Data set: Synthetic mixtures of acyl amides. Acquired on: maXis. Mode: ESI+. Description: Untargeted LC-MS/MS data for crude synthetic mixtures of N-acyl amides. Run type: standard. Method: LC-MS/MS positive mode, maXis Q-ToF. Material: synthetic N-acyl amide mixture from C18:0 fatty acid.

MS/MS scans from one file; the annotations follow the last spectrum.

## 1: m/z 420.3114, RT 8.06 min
* (81.0690 2) C6H9+
* (91.0543 4) C7H7+
* (95.0479 2)
* (95.0848 2) C7H11+
* (97.0642 1)
* (109.0977 1)
* (110.0709 4)
* (119.0498 11) C8H7O+
* (121.0648 4) C8H9O+
* (123.0434 21)
* (123.1187 1)
* (124.0476 2)
* (136.0753 100) C8H10NO+
* (137.0789 10)
* (138.0891 1)
* (144.0780 3)
* (145.0839 1)
* (147.0443 10) C9H7O2+
* (148.0477 1)
* (155.0419 1)
* (156.0770 7)
* (165.0545 73) C9H9O3+
* (166.0568 5)
* (182.0804 34) C9H12NO3+
* (183.0833 4)
* (209.0800 1)
## 2: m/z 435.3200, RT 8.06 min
* (123.0526 3)
* (124.0373 2) C4H7NNaO2+
* (124.0567 1)
* (125.0197 1)
* (130.0493 1)
* (149.0248 1)
* (151.0476 16) C5H8N2NaO2+
* (152.0317 14) C5H7NNaO3+
* (153.0179 1)
* (153.0369 1)
* (166.0504 1) C8H8NO3+
* (169.0582 19) C5H10N2NaO3+
* (170.0632 1)
* (369.3133 1)
* (390.2946 2)
* (391.3322 1)
* (418.2942 5)
* (419.2922 1)
* (433.3041 1)
* (435.3197 100) C23H44N2NaO4+ precursor
## 3: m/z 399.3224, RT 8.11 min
* (81.0698 4) C6H9+
* (83.0856 2) C6H11+
* (85.1009 4) C6H13+
* (87.0553 29) C3H7N2O+
* (88.0391 14) C3H6NO2+
* (95.0855 9) C7H11+
* (97.1018 3) C7H13+
* (98.0235 4) C4H4NO2+
* (99.0077 4) C4H3O3+
* (109.1009 7) C8H13+
* (111.1164 2) C8H15+
* (116.0338 18) C4H6NO3+
* (123.1165 4) C9H15+
* (133.0605 100) C4H9N2O3+
* (134.0633 6)
* (137.1326 2) C10H17+
* (249.2578 2) C18H33+ (loss of C4H10N2O4)
* (267.2690 14)
* (268.2724 3)
* (284.2953 50)
* (285.2986 10)
* (286.3001 1)
* (364.2838 1) C22H38NO3+ (loss of H2O + NH3)
* (382.2957 13)
* (383.2996 3)
## 4: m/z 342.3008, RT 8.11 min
* (81.0703 4) C6H9+
* (83.0874 2)
* (85.1007 7) C6H13+
* (86.0598 100) C4H8NO+
* (87.0442 23) C4H7O2+
* (87.0637 4)
* (93.0700 2)
* (95.0868 12)
* (104.0701 28) C4H10NO2+
* (105.0746 2)
* (109.0997 2)
## 5: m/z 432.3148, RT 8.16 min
* (75.0261 2)
* (102.0547 6) C4H8NO2+
* (131.0149 1)
* (149.0266 21) C5H9O3S+
* (166.0531 46) C5H12NO3S+
* (167.0559 3)
* (168.0496 2)
* (292.3004 5)
* (293.3046 1)
* (322.3109 18)
* (323.3138 4)
* (368.3162 100) C22H42NO3+ (loss of CH4OS)
* (369.3199 24)
* (370.3228 3)
## 6: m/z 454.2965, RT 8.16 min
* (96.0047 1)
* (124.0362 7) C4H7NNaO2+
* (139.0235 9)
* (142.0290 2)
* (152.0312 6) C5H7NNaO3+
* (152.9994 1)
* (153.0370 1)
* (166.0471 2)
* (167.0547 1)
* (171.0089 1)
* (180.0642 1)
* (188.0350 34) C5H11NNaO3S+
* (189.0385 2)
* (190.0302 2)
* (194.0802 1)
* (208.0948 1)
* (222.1093 3) C10H17NNaO3+
* (236.1286 2)
* (250.1444 1)
* (264.1543 2)
* (278.1739 1)
* (306.2041 1)
* (320.2201 1)
* (321.2276 1)
* (334.2316 1)
* (335.2394 1)
* (363.2750 9)
* (364.2744 1)
* (390.2979 62) C22H41NNaO3+ (loss of CH4OS)
* (391.3011 16)
* (392.3036 2)
* (436.2830 2)
* (437.2891 1)
* (439.2720 3)
* (440.2767 1)
* (454.2968 100) C23H45NNaO4S+ precursor
## 7: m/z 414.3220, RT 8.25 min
* (81.0694 3) C6H9+
* (84.0442 32) C4H6NO+
* (84.0812 1)
* (85.0281 1) C4H5O2+
* (85.0470 2)
* (85.1018 2) C6H13+
* (95.0848 5) C7H11+
* (97.1002 1) C7H13+
* (102.0541 23) C4H8NO2+
* (103.0554 1)
* (109.1004 3) C8H13+
* (123.1144 2)
* (124.1208 1)
* (130.0495 99) C5H8NO3+
* (131.0520 5)
* (144.0850 1)
* (147.0778 2)
* (148.0600 100) C5H10NO4+
* (149.0628 4)
* (209.0806 1)
* (267.2709 1)
## 8: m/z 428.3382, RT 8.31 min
* (95.0855 1) C7H11+
* (98.0597 34) C5H8NO+
* (99.0626 2)
* (116.0703 23) C5H10NO2+
* (117.0740 2)
* (144.0652 100) C6H10NO3+
* (145.0686 7)
* (162.0758 45) C6H12NO4+
* (163.0784 3)
* (166.0538 1)
* (368.3164 2)
## 9: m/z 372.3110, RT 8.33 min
* (81.0695 4) C6H9+
* (83.0853 1) C6H11+
* (85.1011 5) C6H13+
* (88.0389 17) C3H6NO2+
* (95.0852 11) C7H11+
* (97.1000 3) C7H13+
* (106.0493 100) C3H8NO3+
* (107.0526 5)
* (109.1004 5) C8H13+
* (111.1165 1) C8H15+
* (123.1159 3) C9H15+
* (137.1320 1) C10H17+
* (267.2688 1)
* (280.3002 1) C19H38N+ (loss of C2H4O4)
* (308.2944 3) C20H38NO+ (loss of CH2O2 + H2O)
* (354.2999 8) C21H40NO3+ (loss of H2O)
* (355.2920 3)
## 10: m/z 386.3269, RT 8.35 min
* (81.0702 3)
* (84.0439 1)
* (85.1007 3)
* (95.0849 6) C7H11+
* (97.1001 1)
* (102.0544 14) C4H8NO2+
* (109.1003 2)
* (120.0650 100) C4H10NO3+
* (121.0681 6)
* (123.1168 1)
* (292.2999 1)
* (322.3087 4)
* (323.3166 1)
* (350.3038 1)
* (368.3155 15) C22H42NO3+ (loss of H2O)
* (369.3198 3)
## 11: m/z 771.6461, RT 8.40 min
* (95.0846 1)
* (97.0998 1)
* (102.0546 12) C4H8NO2+
* (103.0591 1)
* (111.1138 1)
* (120.0653 100) C4H10NO3+
* (121.0675 5)
* (137.0546 1)
* (163.0718 1)
* (181.0862 2)
* (193.0836 1)
* (197.0754 2)
* (209.0755 2)
* (249.2588 1)
* (265.1427 1)
* (267.2686 9) C18H35O+
* (268.2645 1)
* (295.1561 1)
* (311.1463 1)
* (350.3053 1)
* (368.3160 26) C22H42NO3+
* (369.3181 7)
* (385.1812 1)
* (386.3264 38) C22H44NO4+
* (387.3316 10)
* (390.2931 1)
* (430.2873 1)
* (454.2985 1)
## 12: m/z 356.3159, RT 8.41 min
* (81.0690 6) C6H9+
* (82.0731 2)
* (85.1020 3)
* (86.0599 100) C4H8NO+
* (87.0446 20) C4H7O2+
* (87.0624 4)
* (88.0484 3)
* (95.0155 2)
* (95.0858 7) C7H11+
* (104.0704 24) C4H10NO2+
* (109.1004 5) C8H13+
* (121.1015 2)
* (123.1186 3)
* (135.1183 3)
* (251.0920 3)
## 13: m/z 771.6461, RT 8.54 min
* (102.0546 19) C4H8NO2+
* (120.0650 100) C4H10NO3+
* (121.0681 5)
* (267.2685 3)
* (340.3206 2)
* (368.3164 7)
* (369.3201 2)
* (386.3271 42) C25H42N2O+•
* (387.3305 10)
* (388.3333 1)
## 14: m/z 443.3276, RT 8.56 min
* (118.0649 4) C8H8N+
* (130.0651 6) C9H8N+
* (132.0798 7) C9H10N+
* (136.0749 1)
* (142.0647 2) C10H8N+
* (144.0804 9) C10H10N+
* (146.0597 28) C9H8NO+
* (147.0624 3)
* (159.0918 40) C10H11N2+
* (160.0942 5)
* (170.0591 4) C11H8NO+
* (187.0849 1)
* (188.0708 100) C11H10NO2+
* (189.0730 11)
* (205.0973 10) C11H13N2O2+
* (397.3178 2)
## 15: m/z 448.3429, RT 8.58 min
* (91.0539 3) C7H7+
* (95.0851 1) C7H11+
* (109.1008 1) C8H13+
* (119.0487 8) C8H7O+
* (123.0438 14)
* (136.0753 100) C8H10NO+
* (137.0783 9)
* (147.0438 10) C9H7O2+
* (165.0543 70) C9H9O3+
* (166.0569 8)
* (182.0809 48) C9H12NO3+
* (183.0842 5)
## 16: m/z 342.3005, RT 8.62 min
* (76.0393 97) C2H6NO2+
* (79.0536 4) C6H7+
* (81.0696 44) C6H9+
* (82.0738 3)
* (83.0859 21) C6H11+
* (84.0863 2)
* (85.0662 2)
* (85.1009 26) C6H13+
* (86.1037 3)
* (88.1122 1)
* (93.0699 5) C7H9+
* (95.0854 100) C7H11+
* (96.0887 10)
* (97.1004 17) C7H13+
* (99.0777 2)
* (109.1005 55) C8H13+
* (110.1042 7)
* (111.1152 5)
* (121.1030 2)
* (123.1163 22) C9H15+
* (124.1164 2)
* (133.0993 3)
* (137.1324 13) C10H17+
* (151.1477 2) C11H19+ (loss of C9H21NO3)
* (165.1643 3) C12H21+ (loss of C8H19NO3)
* (179.1828 3)
* (193.1965 2)
* (197.2275 1)
* (207.2110 2)
* (249.2586 5)
* (250.2637 2)
* (267.2679 10) C18H35O+ (loss of C2H5NO2)
* (278.2863 2)
## 17: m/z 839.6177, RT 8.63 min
* (126.0221 1)
* (136.0751 34) C8H10NO+
* (137.0788 4)
* (147.0443 1)
* (165.0543 16) C9H9O3+
* (166.0568 2)
* (182.0808 100) C9H12NO3+
* (183.0841 10)
* (267.2679 1)
* (402.3371 3)
* (430.3288 2)
* (448.3422 25) C27H46NO4+
* (449.3453 6)
* (450.3480 1)
## 18: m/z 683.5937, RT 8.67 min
* (76.0393 42) C2H6NO2+
* (81.0700 4) C6H9+
* (83.0853 4)
* (85.1009 8) C6H13+
* (95.0855 12) C7H11+
* (97.1012 8) C7H13+
* (98.1042 1)
* (99.1163 3)
* (109.1006 12) C8H13+
* (110.1045 1)
* (111.1162 6) C8H15+
* (113.1324 3)
* (123.1165 9) C9H15+
* (125.1320 2)
* (127.1480 2)
* (137.1325 7) C10H17+
* (138.1358 1)
* (141.1642 1)
* (151.1475 3)
* (165.1634 2)
* (169.1943 1)
* (193.1951 2)
* (249.2581 7)
* (250.2617 1)
* (267.2686 55)
* (268.2714 11)
* (296.2955 2)
* (324.2899 4) C20H38NO2+
* (325.2952 1)
* (342.3011 100) C23H38N2+•
* (343.3044 22)
* (344.3065 3)

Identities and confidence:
1 (420.3114): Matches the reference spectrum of Tyr-C16:0. Formula C25H41NO4, ion [M+H]+, structure CCCCCCCCCCCCCCCC(=O)NC(Cc1ccc(O)cc1)C(=O)O. Chain, branch and double-bond positions are not determined. Compound class: Organic acids and derivatives / Carboxylic acids and derivatives.
2 (435.3200): Level 3: C23H44N2O4 | [M+Na]+ | CCCCCCCCCCCCCCCCCC(=O)NC(CCC(N)=O)C(=O)O or isomer Branching and double-bond position are not determined by this spectrum.
3 (399.3224): C22H42N2O4, [M+H]+, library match (level 2). SMILES CCCCCCCCCCCCCCCCCC(=O)NC(CC(N)=O)C(=O)O Branching and double-bond position are not determined by this spectrum.
4 (342.3008): [M+H]+ of GABA-C16:0 (C20H39NO3); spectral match. CCCCCCCCCCCCCCCC(=O)NCCCC(=O)O Chain isomers are possible.
5 (432.3148): Likely formula C23H45NO4S ([M+H]+, ion C23H46NO4S+). Likely class: Carboxylic acids and derivatives.
Structure candidates for C23H45NO4S [M+H]+, most likely first: 4-methylsulfinyl-2-(octadecanoylamino)butanoic acid, CCCCCCCCCCCCCCCCCC(=O)NC(CCS(C)=O)C(=O)O (in silico), p=0.13; not listed, p=0.87
6 (454.2965): Likely formula C23H45NO4S ([M+Na]+, ion C23H45NNaO4S+). Likely class: Carboxylic acids and derivatives.
Structure candidates for C23H45NO4S [M+Na]+, most likely first: 4-methylsulfinyl-2-(octadecanoylamino)butanoic acid, CCCCCCCCCCCCCCCCCC(=O)NC(CCS(C)=O)C(=O)O (in silico), p=0.13; not listed, p=0.87
7 (414.3220): Putatively Glu-C18:0 (C23H43NO5, [M+H]+): CCCCCCCCCCCCCCCCCC(=O)NC(CCC(=O)O)C(=O)O Chain isomers are possible.
8 (428.3382): [M+H]+ of C24H45NO5; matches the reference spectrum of CCCCCCCCCCCCCCCCCC(=O)NC(CCCC(=O)O)C(=O)O. The spectrum does not place double bonds or branches.
9 (372.3110): [M+H]+ of Ser-C18:0 (C21H41NO4); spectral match. CCCCCCCCCCCCCCCCCC(=O)NC(CO)C(=O)O The spectrum does not place double bonds or branches.
10 (386.3269): Ion formula C22H44NO4+; adduct and structure open. Likely class: Carboxylic acids and derivatives.
11 (771.6461): Ion formula C44H87N2O8+; adduct and structure open. Likely class: Carboxylic acids and derivatives.
Structure candidates for C22H43NO4 [2M+H]+, most likely first: 3-hydroxy-2-(octadecanoylamino)butanoic acid, CCCCCCCCCCCCCCCCCC(=O)NC(C(=O)O)C(C)O, p=0.30; 4-hydroxy-2-(octadecanoylamino)butanoic acid, CCCCCCCCCCCCCCCCCC(=O)NC(CCO)C(=O)O (in silico), p=0.05; not listed, p=0.65
12 (356.3159): Likely formula C21H41NO3 ([M+H]+, ion C21H42NO3+). Likely class: Fatty Acyls.
13 (771.6461): Ion formula C44H87N2O8+; adduct and structure open. Likely class: Carboxylic acids and derivatives.
Structure candidates for C22H43NO4 [2M+H]+, most likely first: 3-hydroxy-2-(octadecanoylamino)butanoic acid, CCCCCCCCCCCCCCCCCC(=O)NC(C(=O)O)C(C)O, p=0.30; 4-hydroxy-2-(octadecanoylamino)butanoic acid, CCCCCCCCCCCCCCCCCC(=O)NC(CCO)C(=O)O (in silico), p=0.05; not listed, p=0.65
14 (443.3276): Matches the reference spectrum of C16:0 N-Acyl Tryptophan. Formula C27H42N2O3, ion [M+H]+, structure CCCCCCCCCCCCCCCC(=O)NC(Cc1c[nH]c2ccccc12)C(=O)O. Chain isomers are possible. Compound class: Carboxylic acids and derivatives.
15 (448.3429): Level 2: C27H45NO4 | [M+H]+ | CCCCCCCCCCCCCCCCCC(=O)NC(Cc1ccc(O)cc1)C(=O)O Branching and double-bond position are not determined by this spectrum. Possibly an in-source product of 17.
16 (342.3005): Neutral formula C20H39NO3 ([M+H]+); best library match N-Stearoylglycine, SMILES CCCCCCCCCCCCCCCCCC(=O)NCC(=O)O. Chain isomers are possible. Compound class: Organic acids and derivatives / Carboxylic acids and derivatives.
17 (839.6177): Ion formula C50H83N2O8+; adduct and structure open. Likely class: Carboxylic acids and derivatives.
Structure candidates for C25H41NO4 [2M+H]+, most likely first: Tyr-C16:0, CCCCCCCCCCCCCCCC(=O)NC(Cc1ccc(O)cc1)C(=O)O, p=0.30; not listed, p=0.70
18 (683.5937): Ion formula C40H79N2O6+; adduct and structure open.
